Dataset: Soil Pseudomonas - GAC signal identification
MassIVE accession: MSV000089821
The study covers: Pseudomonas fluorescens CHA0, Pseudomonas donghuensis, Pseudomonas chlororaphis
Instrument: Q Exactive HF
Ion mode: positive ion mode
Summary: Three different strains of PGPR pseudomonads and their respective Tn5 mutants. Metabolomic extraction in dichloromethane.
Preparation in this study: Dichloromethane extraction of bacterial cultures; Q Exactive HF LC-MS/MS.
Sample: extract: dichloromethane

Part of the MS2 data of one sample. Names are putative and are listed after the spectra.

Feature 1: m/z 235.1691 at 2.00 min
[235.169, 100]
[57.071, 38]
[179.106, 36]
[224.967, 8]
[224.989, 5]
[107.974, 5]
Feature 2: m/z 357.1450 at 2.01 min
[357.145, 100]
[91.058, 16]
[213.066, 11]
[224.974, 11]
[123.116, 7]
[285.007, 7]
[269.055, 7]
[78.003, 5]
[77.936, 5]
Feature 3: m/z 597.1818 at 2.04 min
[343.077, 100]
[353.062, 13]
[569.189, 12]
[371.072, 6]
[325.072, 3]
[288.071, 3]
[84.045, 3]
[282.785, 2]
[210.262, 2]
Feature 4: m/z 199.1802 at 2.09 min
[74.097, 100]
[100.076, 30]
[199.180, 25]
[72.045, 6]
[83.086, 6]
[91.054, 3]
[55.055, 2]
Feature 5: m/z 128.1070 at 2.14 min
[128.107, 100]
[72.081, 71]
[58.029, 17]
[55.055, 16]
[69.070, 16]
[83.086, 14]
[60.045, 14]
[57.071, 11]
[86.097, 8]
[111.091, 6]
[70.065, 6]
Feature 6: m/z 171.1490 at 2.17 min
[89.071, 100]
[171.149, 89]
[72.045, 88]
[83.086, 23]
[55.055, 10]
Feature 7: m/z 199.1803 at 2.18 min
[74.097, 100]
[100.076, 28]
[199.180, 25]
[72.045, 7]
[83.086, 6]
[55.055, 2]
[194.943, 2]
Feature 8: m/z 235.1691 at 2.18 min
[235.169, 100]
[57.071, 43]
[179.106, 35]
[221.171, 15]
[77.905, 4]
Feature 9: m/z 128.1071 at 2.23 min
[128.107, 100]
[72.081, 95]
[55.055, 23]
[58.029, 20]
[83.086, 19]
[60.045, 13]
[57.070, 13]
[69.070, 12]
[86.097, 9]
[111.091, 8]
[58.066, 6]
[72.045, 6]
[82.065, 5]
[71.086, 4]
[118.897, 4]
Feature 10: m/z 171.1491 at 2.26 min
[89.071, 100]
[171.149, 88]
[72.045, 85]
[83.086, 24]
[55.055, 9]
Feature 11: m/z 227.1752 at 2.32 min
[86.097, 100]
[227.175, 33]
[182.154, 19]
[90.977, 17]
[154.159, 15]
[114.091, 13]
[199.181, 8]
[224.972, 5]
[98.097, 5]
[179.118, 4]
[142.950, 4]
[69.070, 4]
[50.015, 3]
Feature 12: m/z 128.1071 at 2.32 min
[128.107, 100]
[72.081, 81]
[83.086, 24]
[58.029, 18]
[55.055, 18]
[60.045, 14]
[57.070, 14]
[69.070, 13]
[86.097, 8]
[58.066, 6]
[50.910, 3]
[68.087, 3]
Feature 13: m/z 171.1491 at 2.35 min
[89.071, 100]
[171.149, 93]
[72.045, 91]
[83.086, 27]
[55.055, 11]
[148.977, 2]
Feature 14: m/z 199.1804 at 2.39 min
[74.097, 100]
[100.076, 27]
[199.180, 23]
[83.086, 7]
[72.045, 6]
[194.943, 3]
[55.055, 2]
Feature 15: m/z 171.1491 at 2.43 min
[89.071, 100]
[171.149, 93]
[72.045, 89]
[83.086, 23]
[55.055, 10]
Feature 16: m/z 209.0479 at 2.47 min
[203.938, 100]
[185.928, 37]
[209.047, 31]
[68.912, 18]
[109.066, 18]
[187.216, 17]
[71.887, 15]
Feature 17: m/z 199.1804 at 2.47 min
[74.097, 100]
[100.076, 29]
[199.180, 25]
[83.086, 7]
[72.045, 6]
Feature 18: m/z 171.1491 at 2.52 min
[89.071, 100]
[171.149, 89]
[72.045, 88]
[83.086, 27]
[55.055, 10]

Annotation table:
1 (235.1691): C15H23O2+; most likely C15H22O2 as [M+H]+. No structure assigned.
Peak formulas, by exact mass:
57.071 = C4H9+
179.106 = C11H15O2+ (C4H8 lost)
235.169 = C15H23O2+ (precursor)
Candidates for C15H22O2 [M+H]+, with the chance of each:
0.36 3,5-Ditert-butyl-4-hydroxybenzaldehyde, CC(C)(C)c1cc(C=O)cc(C(C)(C)C)c1O
0.07 3,5-Di-tert-butylsalicylaldehyde, CC(C)(C)c1cc(C=O)c(O)c(C(C)(C)C)c1
0.57 none of these
2 (357.1450): Not annotated.
3 (597.1818): Unassigned.
4 (199.1802): C11H23N2O+; most likely C11H22N2O as [M+H]+. No structure assigned. Class: Organic carbonic acids and derivatives.
Peak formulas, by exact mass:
72.045 = C3H6NO+
74.097 = C4H12N+
83.086 = C6H11+
100.076 = C5H10NO+ (C6H13N lost)
199.180 = C11H23N2O+ (precursor)
Candidates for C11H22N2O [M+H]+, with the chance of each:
0.20 3-cyclohexyl-1,1-diethylurea, CCN(CC)C(=O)NC1CCCCC1
0.80 none of these
5 (128.1070): The ion is C7H14NO+.
Peak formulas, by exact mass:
55.055 = C4H7+ (C3H7NO lost)
57.071 = C4H9+ (C3H5NO lost)
58.029 = C2H4NO+ (C5H10 lost)
60.045 = C2H6NO+ (C5H8 lost)
69.070 = C5H9+ (C2H5NO lost)
70.065 = C4H8N+ (C3H6O lost)
72.081 = C4H10N+ (C3H4O lost)
83.086 = C6H11+ (CH3NO lost)
86.097 = C5H12N+ (C2H2O lost)
128.107 = C7H14NO+ (precursor)
6 (171.1490): C9H19N2O+; most likely C9H18N2O as [M+H]+. No structure assigned.
Peak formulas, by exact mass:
55.055 = C4H7+
72.045 = C3H6NO+ (C6H13N lost)
83.086 = C6H11+ (C3H8N2O lost)
89.071 = C3H9N2O+ (C6H10 lost)
171.149 = C9H19N2O+ (precursor)
Candidates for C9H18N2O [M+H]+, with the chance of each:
0.28 3-Cyclohexyl-1,1-dimethylurea, CN(C)C(=O)NC1CCCCC1
0.72 none of these
7 (199.1803): C11H23N2O+; most likely C11H22N2O as [M+H]+. No structure assigned. Class: Organic carbonic acids and derivatives.
Peak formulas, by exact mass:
72.045 = C3H6NO+
74.097 = C4H12N+
83.086 = C6H11+
100.076 = C5H10NO+ (C6H13N lost)
199.180 = C11H23N2O+ (precursor)
Candidates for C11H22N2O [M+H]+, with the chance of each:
0.20 3-cyclohexyl-1,1-diethylurea, CCN(CC)C(=O)NC1CCCCC1
0.80 none of these
8 (235.1691): C15H23O2+; most likely C15H22O2 as [M+H]+. No structure assigned.
Peak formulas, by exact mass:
57.071 = C4H9+
179.106 = C11H15O2+ (C4H8 lost)
235.169 = C15H23O2+ (precursor)
Candidates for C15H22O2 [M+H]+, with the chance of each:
0.39 3,5-Ditert-butyl-4-hydroxybenzaldehyde, CC(C)(C)c1cc(C=O)cc(C(C)(C)C)c1O
0.07 3,5-Di-tert-butylsalicylaldehyde, CC(C)(C)c1cc(C=O)c(O)c(C(C)(C)C)c1
0.54 none of these
9 (128.1071): The ion is C7H14NO+.
Peak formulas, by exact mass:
55.055 = C4H7+ (C3H7NO lost)
57.070 = C4H9+ (C3H5NO lost)
58.029 = C2H4NO+ (C5H10 lost)
58.066 = C3H8N+ (C4H6O lost)
60.045 = C2H6NO+ (C5H8 lost)
69.070 = C5H9+ (C2H5NO lost)
71.086 = C5H11+ (C2H3NO lost)
72.045 = C3H6NO+ (C4H8 lost)
72.081 = C4H10N+ (C3H4O lost)
82.065 = C5H8N+ (C2H6O lost)
83.086 = C6H11+ (CH3NO lost)
86.097 = C5H12N+ (C2H2O lost)
128.107 = C7H14NO+ (precursor)
10 (171.1491): C9H19N2O+; most likely C9H18N2O as [M+H]+. No structure assigned.
Peak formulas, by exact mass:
55.055 = C4H7+
72.045 = C3H6NO+ (C6H13N lost)
83.086 = C6H11+ (C3H8N2O lost)
89.071 = C3H9N2O+ (C6H10 lost)
171.149 = C9H19N2O+ (precursor)
Candidates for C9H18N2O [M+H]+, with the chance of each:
0.28 3-Cyclohexyl-1,1-dimethylurea, CN(C)C(=O)NC1CCCCC1
0.72 none of these
11 (227.1752): C12H23N2O2+; most likely C12H22N2O2 as [M+H]+. No structure assigned. Class: Carboxylic acids and derivatives.
Peak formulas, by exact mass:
86.097 = C5H12N+
98.097 = C6H12N+
114.091 = C6H12NO+
154.159 = C10H20N+ (C2H3NO2 lost)
179.118 = C10H15N2O+ (C2H8O lost)
182.154 = C11H20NO+ (CH3NO lost)
199.181 = C11H23N2O+ (CO lost)
227.175 = C12H23N2O2+ (precursor)
Candidates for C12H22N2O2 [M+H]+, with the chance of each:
0.51 Cyclo(L-leucyl-leucyl), CC(C)CC1NC(=O)C(CC(C)C)NC1=O
0.04 Cyclo-(Leu-Ile), CCC(C)C1N=C(O)C(CC(C)C)N=C1O
0.45 none of these
12 (128.1071): The ion is C7H14NO+.
Peak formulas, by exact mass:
55.055 = C4H7+ (C3H7NO lost)
57.070 = C4H9+ (C3H5NO lost)
58.029 = C2H4NO+ (C5H10 lost)
58.066 = C3H8N+ (C4H6O lost)
60.045 = C2H6NO+ (C5H8 lost)
69.070 = C5H9+ (C2H5NO lost)
72.081 = C4H10N+ (C3H4O lost)
83.086 = C6H11+ (CH3NO lost)
86.097 = C5H12N+ (C2H2O lost)
128.107 = C7H14NO+ (precursor)
13 (171.1491): C9H19N2O+; most likely C9H18N2O as [M+H]+. No structure assigned.
Peak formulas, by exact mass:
55.055 = C4H7+
72.045 = C3H6NO+ (C6H13N lost)
83.086 = C6H11+ (C3H8N2O lost)
89.071 = C3H9N2O+ (C6H10 lost)
171.149 = C9H19N2O+ (precursor)
Candidates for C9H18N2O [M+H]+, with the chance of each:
0.28 3-Cyclohexyl-1,1-dimethylurea, CN(C)C(=O)NC1CCCCC1
0.72 none of these
14 (199.1804): C11H23N2O+; most likely C11H22N2O as [M+H]+. No structure assigned. Class: Organic carbonic acids and derivatives.
Peak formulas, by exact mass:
72.045 = C3H6NO+
74.097 = C4H12N+
83.086 = C6H11+
100.076 = C5H10NO+ (C6H13N lost)
199.180 = C11H23N2O+ (precursor)
Candidates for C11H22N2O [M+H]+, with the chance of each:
0.20 3-cyclohexyl-1,1-diethylurea, CCN(CC)C(=O)NC1CCCCC1
0.80 none of these
15 (171.1491): C9H19N2O+; most likely C9H18N2O as [M+H]+. No structure assigned.
Peak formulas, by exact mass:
55.055 = C4H7+
72.045 = C3H6NO+ (C6H13N lost)
83.086 = C6H11+ (C3H8N2O lost)
89.071 = C3H9N2O+ (C6H10 lost)
171.149 = C9H19N2O+ (precursor)
Candidates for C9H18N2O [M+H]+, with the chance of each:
0.28 3-Cyclohexyl-1,1-dimethylurea, CN(C)C(=O)NC1CCCCC1
0.72 none of these
16 (209.0479): No confident match or formula.
17 (199.1804): The ion is C11H23N2O+. Class: Organic carbonic acids and derivatives. May be an in-source fragment.
Peak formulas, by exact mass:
72.045 = C3H6NO+
74.097 = C4H12N+
83.086 = C6H11+
100.076 = C5H10NO+ (C6H13N lost)
199.180 = C11H23N2O+ (precursor)
18 (171.1491): C9H19N2O+; most likely C9H18N2O as [M+H]+. No structure assigned.
Peak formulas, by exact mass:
55.055 = C4H7+
72.045 = C3H6NO+ (C6H13N lost)
83.086 = C6H11+ (C3H8N2O lost)
89.071 = C3H9N2O+ (C6H10 lost)
171.149 = C9H19N2O+ (precursor)
Candidates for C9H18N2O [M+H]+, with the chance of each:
0.28 3-Cyclohexyl-1,1-dimethylurea, CN(C)C(=O)NC1CCCCC1
0.72 none of these
